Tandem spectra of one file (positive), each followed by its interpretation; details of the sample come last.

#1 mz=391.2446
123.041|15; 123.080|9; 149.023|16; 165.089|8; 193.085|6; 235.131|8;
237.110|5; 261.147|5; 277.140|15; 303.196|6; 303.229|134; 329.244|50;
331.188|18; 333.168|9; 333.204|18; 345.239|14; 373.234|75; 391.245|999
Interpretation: Likely formula C21H36O5 ([M+Na]+, ion C21H36NaO5+). (p = 0.91). tR 8.8 min.
Peak formulas, by exact mass: m/z 391.245 C21H36NaO5+ (precursor); m/z 373.234 C21H34NaO4+ loss of H2O; m/z 345.239 C20H34NaO3+ loss of CH2O2; m/z 333.168 C17H26NaO5+ loss of C4H10; m/z 331.188 C18H28NaO4+ loss of C3H8O; m/z 329.244 C20H34NaO2+ loss of CH2O3; m/z 303.196 C19H27O3+ loss of C2H9NaO2; m/z 277.140 C14H22NaO4+ loss of C7H14O; m/z 193.085 C11H13O3+ loss of C10H23NaO2; m/z 165.089 C10H13O2+; m/z 149.023 C8H5O3+; m/z 123.041 C5H8NaO2+

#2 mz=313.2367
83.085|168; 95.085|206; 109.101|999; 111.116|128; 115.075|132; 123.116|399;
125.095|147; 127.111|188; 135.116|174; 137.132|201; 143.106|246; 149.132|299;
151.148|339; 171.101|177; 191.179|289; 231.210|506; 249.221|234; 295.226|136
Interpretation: Likely formula C18H32O4 ([M+H]+, ion C18H33O4+). (p = 0.81). tR 8.6 min.
Peak formulas, by exact mass: m/z 295.226 C18H31O3+ loss of H2O; m/z 249.221 C17H29O+ loss of CH2O2 + H2O; m/z 231.210 C17H27+ loss of CH6O4; m/z 191.179 C14H23+ loss of C4H10O4; m/z 171.101 C9H15O3+ loss of C9H18O; m/z 151.148 C11H19+ loss of C7H14O4; m/z 149.132 C11H17+ loss of C7H16O4; m/z 143.106 C8H15O2+ loss of C10H18O2; m/z 137.132 C10H17+ loss of C8H16O4; m/z 135.116 C10H15+ loss of C8H18O4; m/z 127.111 C8H15O+ loss of C10H18O3; m/z 125.095 C8H13O+ loss of C10H20O3; m/z 123.116 C9H15+ loss of C9H18O4; m/z 115.075 C6H11O2+ loss of C12H22O2; m/z 111.116 C8H15+; m/z 109.101 C8H13+; m/z 95.085 C7H11+; m/z 83.085 C6H11+

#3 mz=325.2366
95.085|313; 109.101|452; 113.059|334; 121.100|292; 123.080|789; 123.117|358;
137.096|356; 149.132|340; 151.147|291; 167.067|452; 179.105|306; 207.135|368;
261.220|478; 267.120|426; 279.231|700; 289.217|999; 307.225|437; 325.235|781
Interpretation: Likely formula C19H32O4 ([M+H]+, ion C19H33O4+). (p = 0.85). tR 8.5 min.
Ranked candidates for C19H32O4 [M+H]+: 0.13 Protolichesterinic acid, C=C1C(=O)OC(CCCCCCCCCCCCC)C1C(=O)O; 0.07 [(2R)-4-methyl-5-oxo-2-tridecyl-2H-furan-3-yl] formate, CCCCCCCCCCCCCC1OC(=O)C(C)=C1OC=O; 0.80 not listed
Peak formulas, by exact mass: m/z 325.235 C19H33O4+ (precursor); m/z 307.225 C19H31O3+ loss of H2O; m/z 289.217 C19H29O2+ loss of 2 H2O; m/z 279.231 C18H31O2+ loss of CH2O2; m/z 261.220 C18H29O+ loss of CH2O2 + H2O; m/z 179.105 C11H15O2+ loss of C8H18O2; m/z 151.147 C11H19+ loss of C8H14O4; m/z 149.132 C11H17+ loss of C8H16O4; m/z 137.096 C9H13O+ loss of C10H20O3; m/z 123.117 C9H15+; m/z 121.100 C9H13+; m/z 113.059 C6H9O2+; m/z 109.101 C8H13+; m/z 95.085 C7H11+

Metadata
Instrument: LTQ Orbitrap Elite
Run type: standard
Material: sea spray aerosol on filter
Study: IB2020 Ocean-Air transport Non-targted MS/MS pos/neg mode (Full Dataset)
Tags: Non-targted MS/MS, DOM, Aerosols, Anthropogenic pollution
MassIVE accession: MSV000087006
